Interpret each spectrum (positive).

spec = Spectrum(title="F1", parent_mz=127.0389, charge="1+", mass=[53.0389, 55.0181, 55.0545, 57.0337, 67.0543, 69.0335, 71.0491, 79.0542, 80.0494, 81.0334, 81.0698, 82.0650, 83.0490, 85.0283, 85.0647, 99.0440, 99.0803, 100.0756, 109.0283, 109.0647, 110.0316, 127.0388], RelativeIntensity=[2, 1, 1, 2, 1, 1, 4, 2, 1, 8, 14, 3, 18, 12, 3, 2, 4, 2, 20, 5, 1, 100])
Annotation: Composition C6H7O3+; not identified further. Eluted at 36 s.
Peaks:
53.0389 C4H5+ (C2H2O3 lost)
55.0181 C3H3O+ (C3H4O2 lost)
55.0545 C4H7+ (C2O3 lost)
57.0337 C3H5O+ (C3H2O2 lost)
69.0335 C4H5O+ (C2H2O2 lost)
71.0491 C4H7O+ (C2O2 lost)
81.0334 C5H5O+ (CH2O2 lost)
83.0490 C5H7O+ (CO2 lost)
85.0283 C4H5O2+ (C2H2O lost)
99.0440 C5H7O2+ (CO lost)
109.0283 C6H5O2+ (H2O lost)
127.0388 precursor

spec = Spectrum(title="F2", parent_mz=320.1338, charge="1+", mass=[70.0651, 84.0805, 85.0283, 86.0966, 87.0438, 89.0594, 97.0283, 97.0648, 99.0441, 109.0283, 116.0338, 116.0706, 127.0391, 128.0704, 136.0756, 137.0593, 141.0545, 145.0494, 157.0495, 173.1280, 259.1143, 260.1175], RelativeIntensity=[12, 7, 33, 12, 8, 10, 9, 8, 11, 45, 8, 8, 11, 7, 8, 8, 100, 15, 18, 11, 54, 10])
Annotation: Ion C13H22NO8+, likely [M+NH4]+ of C13H18O8; structure open. Eluted at 31 s.
Peaks:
85.0283 C4H5O2+
87.0438 C4H7O2+
89.0594 C4H9O2+
97.0283 C5H5O2+
97.0648 C6H9O+
99.0441 C5H7O2+
109.0283 C6H5O2+
127.0391 C6H7O3+
137.0593 C8H9O2+
141.0545 C7H9O3+
145.0494 C6H9O4+
157.0495 C7H9O4+

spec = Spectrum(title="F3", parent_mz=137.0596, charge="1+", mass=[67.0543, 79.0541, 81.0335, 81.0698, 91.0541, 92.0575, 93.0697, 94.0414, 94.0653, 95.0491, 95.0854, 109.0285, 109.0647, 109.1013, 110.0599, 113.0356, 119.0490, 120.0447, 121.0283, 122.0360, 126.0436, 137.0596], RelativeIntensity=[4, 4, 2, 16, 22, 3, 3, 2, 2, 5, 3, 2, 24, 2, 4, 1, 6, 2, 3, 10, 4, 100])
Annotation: Composition C8H9O2+; not identified further. Eluted at 35 s.
Peaks:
67.0543 C5H7+ (C3H2O2 lost)
79.0541 C6H7+ (C2H2O2 lost)
81.0335 C5H5O+ (C3H4O lost)
81.0698 C6H9+ (C2O2 lost)
91.0541 C7H7+ (CH2O2 lost)
93.0697 C7H9+ (CO2 lost)
95.0491 C6H7O+ (C2H2O lost)
109.0285 C6H5O2+ (C2H4 lost)
109.0647 C7H9O+ (CO lost)
119.0490 C8H7O+ (H2O lost)
121.0283 C7H5O2+ (CH4 lost)
122.0360 C7H6O2+•
137.0596 precursor

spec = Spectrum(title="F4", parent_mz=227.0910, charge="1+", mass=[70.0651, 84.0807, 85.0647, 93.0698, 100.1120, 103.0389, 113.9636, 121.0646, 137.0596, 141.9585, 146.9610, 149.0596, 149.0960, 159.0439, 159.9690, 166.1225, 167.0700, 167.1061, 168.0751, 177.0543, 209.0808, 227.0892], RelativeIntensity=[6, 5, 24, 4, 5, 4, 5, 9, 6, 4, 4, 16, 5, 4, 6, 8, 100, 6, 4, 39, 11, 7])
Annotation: Ion C11H15O5+, likely [M+H]+ of C11H14O5; structure open. Eluted at 29 s.
Peaks:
85.0647 C5H9O+
93.0698 C7H9+
103.0389 C4H7O3+
121.0646 C8H9O+
137.0596 C8H9O2+ (C3H6O3 lost)
149.0596 C9H9O2+ (C2H6O3 lost)
149.0960 C10H13O+ (CH2O4 lost)
159.0439 C10H7O2+ (CH8O3 lost)
167.0700 C9H11O3+ (C2H4O2 lost)
177.0543 C10H9O3+ (CH6O2 lost)
209.0808 C11H13O4+ (H2O lost)
227.0892 precursor

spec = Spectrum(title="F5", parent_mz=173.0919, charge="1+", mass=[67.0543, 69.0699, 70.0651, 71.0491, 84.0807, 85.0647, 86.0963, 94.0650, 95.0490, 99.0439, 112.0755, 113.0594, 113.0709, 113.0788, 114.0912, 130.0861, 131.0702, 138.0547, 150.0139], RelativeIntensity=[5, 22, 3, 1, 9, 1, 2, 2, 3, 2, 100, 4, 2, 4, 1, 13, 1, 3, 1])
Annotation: Ion C7H13N2O3+, likely [M+H]+ of C7H12N2O3; structure open. Eluted at 28 s.
Peaks:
67.0543 C5H7+
69.0699 C5H9+
84.0807 C5H10N+ (C2H3NO3 lost)
112.0755 C6H10NO+ (CH3NO2 lost)
113.0594 C6H9O2+ (CH4N2O lost)
130.0861 C6H12NO2+ (HNCO lost)

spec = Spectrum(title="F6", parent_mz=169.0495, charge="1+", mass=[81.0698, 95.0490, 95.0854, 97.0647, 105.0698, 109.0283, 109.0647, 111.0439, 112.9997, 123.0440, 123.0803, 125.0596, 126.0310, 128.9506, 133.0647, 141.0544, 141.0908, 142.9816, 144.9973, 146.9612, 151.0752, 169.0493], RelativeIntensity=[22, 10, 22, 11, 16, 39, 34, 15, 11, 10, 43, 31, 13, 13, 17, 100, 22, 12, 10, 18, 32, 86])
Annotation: Ion C8H9O4+, likely [M+H]+ of C8H8O4; structure open. Eluted at 37 s.
Ranked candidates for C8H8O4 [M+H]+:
2,6-Dimethoxyquinone, COC1=CC(=O)C=C(OC)C1=O, p=0.18
2,5-Dimethoxy-1,4-benzoquinone, COC1=CC(=O)C(OC)=CC1=O, p=0.14
4,5-dimethoxycyclohexa-3,5-diene-1,2-dione, COC1=CC(=O)C(=O)C=C1OC, p=0.05
3,5-dimethoxycyclohexa-3,5-diene-1,2-dione, COC1=CC(=O)C(=O)C(OC)=C1, p=0.04
not listed, p=0.59
Peaks:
81.0698 C6H9+ (C2O4 lost)
95.0490 C6H7O+ (C2H2O3 lost)
97.0647 C6H9O+ (C2O3 lost)
109.0283 C6H5O2+ (C2H4O2 lost)
111.0439 C6H7O2+ (C2H2O2 lost)
123.0440 C7H7O2+ (CH2O2 lost)
125.0596 C7H9O2+ (CO2 lost)
126.0310 C6H6O3+•
141.0544 C7H9O3+ (CO lost)
169.0493 precursor

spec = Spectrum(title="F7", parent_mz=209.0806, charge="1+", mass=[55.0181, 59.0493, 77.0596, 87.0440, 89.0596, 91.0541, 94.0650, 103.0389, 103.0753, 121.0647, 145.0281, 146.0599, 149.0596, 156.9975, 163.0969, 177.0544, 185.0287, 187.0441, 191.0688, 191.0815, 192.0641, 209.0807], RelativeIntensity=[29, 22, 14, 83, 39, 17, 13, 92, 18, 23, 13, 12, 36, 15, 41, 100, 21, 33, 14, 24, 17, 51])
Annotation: Composition C11H13O4+; not identified further. Eluted at 27 s.
Peaks:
55.0181 C3H3O+
59.0493 C3H7O+
77.0596 C3H9O2+
87.0440 C4H7O2+
89.0596 C4H9O2+
91.0541 C7H7+
103.0389 C4H7O3+
121.0647 C8H9O+ (C3H4O3 lost)
145.0281 C9H5O2+ (C2H8O2 lost)
149.0596 C9H9O2+ (C2H4O2 lost)
177.0544 C10H9O3+ (CH4O lost)
209.0807 precursor

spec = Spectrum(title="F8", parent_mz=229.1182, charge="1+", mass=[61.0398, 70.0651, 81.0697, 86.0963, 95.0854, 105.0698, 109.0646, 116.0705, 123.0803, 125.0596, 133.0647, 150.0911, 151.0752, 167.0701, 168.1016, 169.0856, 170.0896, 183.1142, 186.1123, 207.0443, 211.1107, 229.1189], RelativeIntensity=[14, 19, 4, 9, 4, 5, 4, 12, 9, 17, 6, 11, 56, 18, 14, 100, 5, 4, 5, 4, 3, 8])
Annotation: Ion formula probably C10H17N2O4+. Eluted at 39 s.
Peaks:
70.0651 C4H8N+
86.0963 C5H12N+
95.0854 C7H11+
105.0698 C8H9+
109.0646 C7H9O+
116.0705 C5H10NO2+
123.0803 C8H11O+
125.0596 C7H9O2+
133.0647 C9H9O+ (CH8N2O3 lost)
150.0911 C9H12NO+ (CH5NO3 lost)
151.0752 C9H11O2+ (CH6N2O2 lost)
167.0701 C9H11O3+ (CH6N2O lost)
168.1016 C9H14NO2+ (CH3NO2 lost)
169.0856 C9H13O3+ (CH4N2O lost)
186.1123 C9H16NO3+ (HNCO lost)
229.1189 precursor

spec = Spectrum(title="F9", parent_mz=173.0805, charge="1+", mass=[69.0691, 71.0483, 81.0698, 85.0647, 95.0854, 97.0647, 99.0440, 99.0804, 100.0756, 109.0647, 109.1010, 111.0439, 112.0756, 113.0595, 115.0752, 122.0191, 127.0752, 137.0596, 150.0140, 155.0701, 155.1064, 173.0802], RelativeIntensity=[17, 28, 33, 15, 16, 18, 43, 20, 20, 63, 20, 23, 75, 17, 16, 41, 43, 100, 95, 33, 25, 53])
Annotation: Composition C8H13O4+; not identified further. Eluted at 35 s.
Peaks:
69.0691 C5H9+
71.0483 C4H7O+
81.0698 C6H9+ (C2H4O4 lost)
85.0647 C5H9O+ (C3H4O3 lost)
95.0854 C7H11+ (CH2O4 lost)
97.0647 C6H9O+ (C2H4O3 lost)
99.0440 C5H7O2+ (C3H6O2 lost)
99.0804 C6H11O+ (C2H2O3 lost)
109.0647 C7H9O+ (CH2O2 + H2O lost)
111.0439 C6H7O2+ (C2H6O2 lost)
113.0595 C6H9O2+ (C2H4O2 lost)
115.0752 C6H11O2+ (C2H2O2 lost)
127.0752 C7H11O2+ (CH2O2 lost)
137.0596 C8H9O2+ (2 H2O lost)
155.0701 C8H11O3+ (H2O lost)
173.0802 precursor

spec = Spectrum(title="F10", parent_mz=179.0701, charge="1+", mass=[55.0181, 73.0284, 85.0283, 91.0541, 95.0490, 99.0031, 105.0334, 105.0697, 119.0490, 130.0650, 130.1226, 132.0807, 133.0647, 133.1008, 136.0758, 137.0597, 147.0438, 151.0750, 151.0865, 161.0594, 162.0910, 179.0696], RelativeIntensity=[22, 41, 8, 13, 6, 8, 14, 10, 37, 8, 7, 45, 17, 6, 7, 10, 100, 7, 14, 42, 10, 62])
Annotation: Ion C10H11O3+, likely [M+H]+ of C10H10O3; structure open. Eluted at 26 s.
Peaks:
55.0181 C3H3O+
73.0284 C3H5O2+
85.0283 C4H5O2+ (C6H6O lost)
91.0541 C7H7+ (C3H4O3 lost)
95.0490 C6H7O+ (C4H4O2 lost)
105.0334 C7H5O+ (C3H6O2 lost)
105.0697 C8H9+ (C2H2O3 lost)
119.0490 C8H7O+ (C2H4O2 lost)
133.0647 C9H9O+ (CH2O2 lost)
137.0597 C8H9O2+ (C2H2O lost)
147.0438 C9H7O2+ (CH4O lost)
151.0750 C9H11O2+ (CO lost)
161.0594 C10H9O2+ (H2O lost)
179.0696 precursor

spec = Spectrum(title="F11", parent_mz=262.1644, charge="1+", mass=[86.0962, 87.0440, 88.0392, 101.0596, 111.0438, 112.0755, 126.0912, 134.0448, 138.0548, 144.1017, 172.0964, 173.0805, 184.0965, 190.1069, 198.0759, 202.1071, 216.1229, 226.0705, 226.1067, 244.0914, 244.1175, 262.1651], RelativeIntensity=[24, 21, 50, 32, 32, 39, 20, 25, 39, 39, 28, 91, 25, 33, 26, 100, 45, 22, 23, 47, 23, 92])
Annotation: Ion formula probably C12H24NO5+. Eluted at 32 s.
Peaks:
86.0962 C5H12N+
87.0440 C4H7O2+
88.0392 C3H6NO2+
101.0596 C5H9O2+
111.0438 C6H7O2+
112.0755 C6H10NO+
126.0912 C7H12NO+
134.0448 C4H8NO4+
138.0548 C7H8NO2+
144.1017 C7H14NO2+
172.0964 C8H14NO3+ (C4H10O2 lost)
173.0805 C8H13O4+ (C4H11NO lost)
184.0965 C9H14NO3+ (C3H10O2 lost)
190.1069 C8H16NO4+ (C4H8O lost)
202.1071 C9H16NO4+ (C3H8O lost)
216.1229 C10H18NO4+ (C2H6O lost)
262.1651 precursor

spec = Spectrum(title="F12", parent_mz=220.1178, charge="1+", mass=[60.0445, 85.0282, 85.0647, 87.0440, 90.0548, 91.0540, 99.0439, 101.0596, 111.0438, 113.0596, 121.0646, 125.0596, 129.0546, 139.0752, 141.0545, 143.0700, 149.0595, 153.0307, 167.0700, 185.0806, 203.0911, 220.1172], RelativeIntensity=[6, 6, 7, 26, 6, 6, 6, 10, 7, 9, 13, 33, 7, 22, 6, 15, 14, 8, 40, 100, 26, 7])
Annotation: Ion C9H18NO5+, likely [M+NH4]+ of C9H14O5; structure open. Eluted at 40 s.
Peaks:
85.0282 C4H5O2+
85.0647 C5H9O+
87.0440 C4H7O2+
91.0540 C7H7+
99.0439 C5H7O2+
101.0596 C5H9O2+
111.0438 C6H7O2+
113.0596 C6H9O2+
121.0646 C8H9O+ (CH9NO4 lost)
125.0596 C7H9O2+ (C2H9NO3 lost)
129.0546 C6H9O3+ (C3H9NO2 lost)
139.0752 C8H11O2+ (CH7NO3 lost)
141.0545 C7H9O3+ (C2H9NO2 lost)
143.0700 C7H11O3+ (C2H7NO2 lost)
149.0595 C9H9O2+ (H9NO3 lost)
167.0700 C9H11O3+ (2 H2O + NH3 lost)
185.0806 C9H13O4+ (H2O + NH3 lost)
203.0911 C9H15O5+ (NH3 lost)
220.1172 precursor

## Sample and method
MS platform: Q Exactive
Study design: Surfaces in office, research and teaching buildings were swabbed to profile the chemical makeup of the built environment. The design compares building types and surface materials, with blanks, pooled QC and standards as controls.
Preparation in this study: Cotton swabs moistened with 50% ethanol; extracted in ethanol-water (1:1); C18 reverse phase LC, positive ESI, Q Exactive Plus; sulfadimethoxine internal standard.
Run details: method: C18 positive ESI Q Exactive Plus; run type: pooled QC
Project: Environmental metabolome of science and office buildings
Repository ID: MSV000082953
